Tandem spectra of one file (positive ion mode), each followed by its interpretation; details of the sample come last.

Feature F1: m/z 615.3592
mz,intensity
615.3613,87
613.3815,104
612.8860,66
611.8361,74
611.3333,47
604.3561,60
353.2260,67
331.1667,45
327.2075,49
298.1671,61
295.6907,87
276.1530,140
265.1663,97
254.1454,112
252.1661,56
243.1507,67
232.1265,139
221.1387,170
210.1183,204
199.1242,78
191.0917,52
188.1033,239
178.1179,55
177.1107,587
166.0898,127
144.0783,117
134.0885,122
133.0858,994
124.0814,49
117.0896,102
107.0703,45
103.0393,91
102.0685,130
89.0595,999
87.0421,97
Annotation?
Composition C28H55O14+; not identified further. This ion alone may not settle the call. RT = 218 s.
Fragment ions: 615.3613 = C28H55O14+ precursor; 221.1387 = C10H21O5+; 191.0917 = C8H15O5+; 107.0703 = C4H11O3+; 103.0393 = C4H7O3+; 89.0595 = C4H9O2+

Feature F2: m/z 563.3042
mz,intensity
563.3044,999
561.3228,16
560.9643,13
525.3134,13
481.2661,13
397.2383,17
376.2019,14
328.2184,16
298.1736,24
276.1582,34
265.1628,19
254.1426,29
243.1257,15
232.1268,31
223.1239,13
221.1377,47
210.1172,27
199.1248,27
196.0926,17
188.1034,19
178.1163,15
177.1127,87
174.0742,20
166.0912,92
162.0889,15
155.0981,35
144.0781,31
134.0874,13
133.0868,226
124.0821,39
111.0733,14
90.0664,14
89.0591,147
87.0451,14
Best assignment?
Likely formula C25H48O12 ([M+Na]+, ion C25H48NaO12+). This ion alone may not settle the call. RT = 231 s.
Fragment ions: 563.3044 = C25H48NaO12+ precursor; 221.1377 = C10H21O5+; 89.0591 = C4H9O2+; 87.0451 = C4H7O2+

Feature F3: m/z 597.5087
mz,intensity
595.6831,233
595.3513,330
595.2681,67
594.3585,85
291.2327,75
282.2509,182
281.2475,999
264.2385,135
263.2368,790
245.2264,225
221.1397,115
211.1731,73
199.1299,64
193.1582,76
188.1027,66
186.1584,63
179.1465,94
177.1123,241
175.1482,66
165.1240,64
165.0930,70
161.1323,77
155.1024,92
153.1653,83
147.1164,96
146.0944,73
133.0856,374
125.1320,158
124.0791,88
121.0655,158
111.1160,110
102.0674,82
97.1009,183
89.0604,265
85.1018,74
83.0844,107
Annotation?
Composition C36H69O6+; not identified further. RT = 366 s.
Fragment ions: 291.2327 = C19H31O2+; 281.2475 = C18H33O2+; 263.2368 = C18H31O+; 245.2264 = C18H29+; 193.1582 = C13H21O+; 175.1482 = C13H19+; 161.1323 = C12H17+; 147.1164 = C11H15+; 125.1320 = C9H17+; 121.0655 = C8H9O+; 111.1160 = C8H15+; 97.1009 = C7H13+; 85.1018 = C6H13+

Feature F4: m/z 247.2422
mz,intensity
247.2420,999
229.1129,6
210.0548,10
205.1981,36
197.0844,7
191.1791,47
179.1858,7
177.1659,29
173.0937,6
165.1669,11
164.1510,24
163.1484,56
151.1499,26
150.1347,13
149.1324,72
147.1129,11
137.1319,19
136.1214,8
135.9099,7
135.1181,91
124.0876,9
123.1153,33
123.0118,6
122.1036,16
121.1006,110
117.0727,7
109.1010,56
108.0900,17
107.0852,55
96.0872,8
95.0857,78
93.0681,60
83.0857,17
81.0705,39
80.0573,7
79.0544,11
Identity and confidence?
Composition C18H31+; not identified further. RT = 388 s.
Fragment ions: 247.2420 = C18H31+ precursor; 191.1791 = C14H23+ (loss of C4H8); 163.1484 = C12H19+ (loss of C6H12); 149.1324 = C11H17+ (loss of C7H14); 137.1319 = C10H17+; 121.1006 = C9H13+; 109.1010 = C8H13+; 107.0852 = C8H11+; 95.0857 = C7H11+; 83.0857 = C6H11+; 81.0705 = C6H9+; 79.0544 = C6H7+

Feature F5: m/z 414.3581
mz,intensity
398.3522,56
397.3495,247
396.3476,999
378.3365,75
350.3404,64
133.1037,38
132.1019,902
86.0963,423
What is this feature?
Composition C24H48NO4+; not identified further. Class: Carboxylic acids and derivatives. RT = 392 s.
Fragment ions: 396.3476 = C24H46NO3+ (loss of H2O); 378.3365 = C24H44NO2+ (loss of 2 H2O); 132.1019 = C6H14NO2+; 86.0963 = C5H12N+

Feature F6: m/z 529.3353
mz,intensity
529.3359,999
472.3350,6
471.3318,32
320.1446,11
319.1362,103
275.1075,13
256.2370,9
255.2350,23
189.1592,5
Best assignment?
Likely formula C26H50O9 ([M+Na]+, ion C26H50NaO9+). RT = 414 s.
Fragment ions: 529.3359 = C26H50NaO9+ precursor; 471.3318 = C26H47O7+ (loss of H3NaO2); 319.1362 = C12H24NaO8+
Ranked candidates for C26H50O9 [M+Na]+: CCCCCCCCCCCCCC(=O)OCCOCCOCCOCCOCCOCC(=O)O (in silico), p=21%; something else, p=79%

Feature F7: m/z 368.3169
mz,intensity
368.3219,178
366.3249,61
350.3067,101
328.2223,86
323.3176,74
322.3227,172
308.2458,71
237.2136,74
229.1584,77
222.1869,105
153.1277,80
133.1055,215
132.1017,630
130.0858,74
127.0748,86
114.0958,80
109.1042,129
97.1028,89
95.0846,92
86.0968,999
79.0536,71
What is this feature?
Composition C22H42NO3+; not identified further. Class: Carboxylic acids and derivatives. RT = 425 s.
Fragment ions: 153.1277 = C10H17O+; 132.1017 = C6H14NO2+; 130.0858 = C6H12NO2+; 127.0748 = C7H11O2+; 95.0846 = C7H11+; 86.0968 = C5H12N+; 79.0536 = C6H7+

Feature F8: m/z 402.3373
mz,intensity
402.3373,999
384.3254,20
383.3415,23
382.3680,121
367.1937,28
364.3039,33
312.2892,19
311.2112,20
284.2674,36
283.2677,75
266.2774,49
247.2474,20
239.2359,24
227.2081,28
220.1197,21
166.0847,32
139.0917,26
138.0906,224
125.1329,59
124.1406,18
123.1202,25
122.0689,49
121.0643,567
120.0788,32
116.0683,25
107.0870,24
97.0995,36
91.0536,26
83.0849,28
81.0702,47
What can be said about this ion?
Likely formula C26H43NO2 ([M+H]+, ion C26H44NO2+). Class: Phenols. RT = 445 s.
Fragment ions: 402.3373 = C26H44NO2+ precursor; 138.0906 = C8H12NO+; 125.1329 = C9H17+; 121.0643 = C8H9O+; 91.0536 = C7H7+; 83.0849 = C6H11+; 81.0702 = C6H9+

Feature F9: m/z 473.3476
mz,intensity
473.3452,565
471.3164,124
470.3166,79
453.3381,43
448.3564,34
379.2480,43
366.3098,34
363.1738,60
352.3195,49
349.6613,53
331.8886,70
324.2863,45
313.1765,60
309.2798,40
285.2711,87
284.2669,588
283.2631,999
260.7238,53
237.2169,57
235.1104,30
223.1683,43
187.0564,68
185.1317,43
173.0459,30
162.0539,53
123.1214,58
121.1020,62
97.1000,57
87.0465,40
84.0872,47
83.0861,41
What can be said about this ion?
Composition C26H49O7+; not identified further. This ion alone may not settle the call. RT = 451 s.
Fragment ions: 473.3452 = C26H49O7+ precursor; 283.2631 = C18H35O2+; 185.1317 = C14H17+; 121.1020 = C9H13+; 83.0861 = C6H11+

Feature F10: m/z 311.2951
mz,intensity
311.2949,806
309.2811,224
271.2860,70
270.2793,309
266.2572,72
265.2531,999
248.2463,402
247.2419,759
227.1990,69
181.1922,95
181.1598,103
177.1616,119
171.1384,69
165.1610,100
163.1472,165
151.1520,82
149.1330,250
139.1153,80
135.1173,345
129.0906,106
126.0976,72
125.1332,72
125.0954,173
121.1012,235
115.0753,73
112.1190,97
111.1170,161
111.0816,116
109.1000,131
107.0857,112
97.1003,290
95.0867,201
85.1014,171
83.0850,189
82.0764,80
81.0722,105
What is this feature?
Likely formula C20H38O2 ([M+H]+, ion C20H39O2+). Class: Fatty Acyls. RT = 456 s.
Fragment ions: 311.2949 = C20H39O2+ precursor; 265.2531 = C18H33O+ (loss of C2H6O); 247.2419 = C18H31+ (loss of C2H8O2); 171.1384 = C10H19O2+; 149.1330 = C11H17+; 135.1173 = C10H15+; 129.0906 = C7H13O2+; 125.1332 = C9H17+; 125.0954 = C8H13O+; 121.1012 = C9H13+; 115.0753 = C6H11O2+; 111.1170 = C8H15+; 107.0857 = C8H11+; 97.1003 = C7H13+; 85.1014 = C6H13+; 83.0850 = C6H11+

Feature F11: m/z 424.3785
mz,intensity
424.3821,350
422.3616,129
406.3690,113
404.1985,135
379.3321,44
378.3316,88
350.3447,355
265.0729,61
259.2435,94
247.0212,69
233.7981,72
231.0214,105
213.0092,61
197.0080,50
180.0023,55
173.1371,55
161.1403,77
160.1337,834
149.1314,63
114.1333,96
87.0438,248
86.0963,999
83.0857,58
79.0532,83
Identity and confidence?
Likely formula C26H49NO3 ([M+H]+, ion C26H50NO3+). Class: Carboxylic acids and derivatives. RT = 501 s.
Fragment ions: 424.3821 = C26H50NO3+ precursor; 406.3690 = C26H48NO2+ (loss of H2O); 160.1337 = C8H18NO2+; 87.0438 = C4H7O2+; 86.0963 = C5H12N+; 83.0857 = C6H11+

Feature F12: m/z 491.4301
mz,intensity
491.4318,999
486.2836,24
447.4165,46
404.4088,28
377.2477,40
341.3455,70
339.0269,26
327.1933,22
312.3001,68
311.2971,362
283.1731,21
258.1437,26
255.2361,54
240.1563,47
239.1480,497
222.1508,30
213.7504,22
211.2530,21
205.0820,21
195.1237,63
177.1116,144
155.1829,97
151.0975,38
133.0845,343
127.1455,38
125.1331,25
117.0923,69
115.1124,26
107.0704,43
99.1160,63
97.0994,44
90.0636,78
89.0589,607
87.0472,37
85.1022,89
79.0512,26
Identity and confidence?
Likely formula C28H58O6 ([M+H]+, ion C28H59O6+). Class: Organooxygen compounds. RT = 510 s.
Fragment ions: 491.4318 = C28H59O6+ precursor; 239.1480 = C10H23O6+; 195.1237 = C8H19O5+; 151.0975 = C6H15O4+; 125.1331 = C9H17+; 115.1124 = C7H15O+; 107.0704 = C4H11O3+; 99.1160 = C7H15+; 85.1022 = C6H13+
Ranked candidates for C28H58O6 [M+H]+: 2-[2-[2-[2-(2-octadecoxyethoxy)ethoxy]ethoxy]ethoxy]ethanol, CCCCCCCCCCCCCCCCCCOCCOCCOCCOCCOCCO, p=46%; something else, p=54%

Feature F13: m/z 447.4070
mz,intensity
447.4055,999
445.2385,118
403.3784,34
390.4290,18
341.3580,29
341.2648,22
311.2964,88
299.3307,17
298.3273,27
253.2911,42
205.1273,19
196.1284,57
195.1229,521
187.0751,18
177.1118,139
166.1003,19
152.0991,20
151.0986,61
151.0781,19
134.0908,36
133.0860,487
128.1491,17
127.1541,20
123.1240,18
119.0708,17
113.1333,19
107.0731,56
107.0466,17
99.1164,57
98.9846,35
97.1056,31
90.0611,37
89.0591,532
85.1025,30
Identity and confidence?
Likely formula C26H54O5 ([M+H]+, ion C26H55O5+). RT = 512 s.
Fragment ions: 447.4055 = C26H55O5+ precursor; 403.3784 = C24H51O4+ (loss of C2H4O); 195.1229 = C8H19O5+; 99.1164 = C7H15+
Ranked candidates for C26H54O5 [M+H]+: 2-[2-[2-(2-octadecoxyethoxy)ethoxy]ethoxy]ethanol, CCCCCCCCCCCCCCCCCCOCCOCCOCCOCCO, p=49%; something else, p=51%

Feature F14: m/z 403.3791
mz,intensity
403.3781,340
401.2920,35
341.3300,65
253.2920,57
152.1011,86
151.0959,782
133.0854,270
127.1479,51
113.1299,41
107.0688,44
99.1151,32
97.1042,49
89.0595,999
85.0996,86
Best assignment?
Likely formula C24H50O4 ([M+H]+, ion C24H51O4+). Class: Organooxygen compounds. RT = 513 s.
Fragment ions: 403.3781 = C24H51O4+ precursor; 151.0959 = C6H15O4+; 127.1479 = C9H19+
Ranked candidates for C24H50O4 [M+H]+: 2-[2-(2-octadecoxyethoxy)ethoxy]ethanol, CCCCCCCCCCCCCCCCCCOCCOCCOCCO, p=50%; something else, p=50%

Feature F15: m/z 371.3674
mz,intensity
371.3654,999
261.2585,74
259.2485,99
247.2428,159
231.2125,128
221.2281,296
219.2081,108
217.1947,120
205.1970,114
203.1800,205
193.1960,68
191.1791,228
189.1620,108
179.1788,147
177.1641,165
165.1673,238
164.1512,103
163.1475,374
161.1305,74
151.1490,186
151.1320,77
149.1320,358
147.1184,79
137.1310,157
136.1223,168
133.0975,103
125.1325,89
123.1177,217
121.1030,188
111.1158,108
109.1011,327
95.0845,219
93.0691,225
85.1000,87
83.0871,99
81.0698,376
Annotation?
Composition C27H47+; not identified further. RT = 593 s.
Fragment ions: 371.3654 = C27H47+ precursor; 261.2585 = C19H33+; 247.2428 = C18H31+; 217.1947 = C16H25+; 203.1800 = C15H23+; 193.1960 = C14H25+; 191.1791 = C14H23+; 179.1788 = C13H23+; 177.1641 = C13H21+; 163.1475 = C12H19+; 151.1490 = C11H19+; 149.1320 = C11H17+; 125.1325 = C9H17+; 123.1177 = C9H15+; 109.1011 = C8H13+; 93.0691 = C7H9+; 81.0698 = C6H9+

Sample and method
Organism: Homo sapiens
Mass spectrometer: maXis impact HD
Material: stool (fecal swab)
Extract: 90% ethanol-water
Method: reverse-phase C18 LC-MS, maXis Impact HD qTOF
Data set: American Gut Phase 1 - Metabolomics
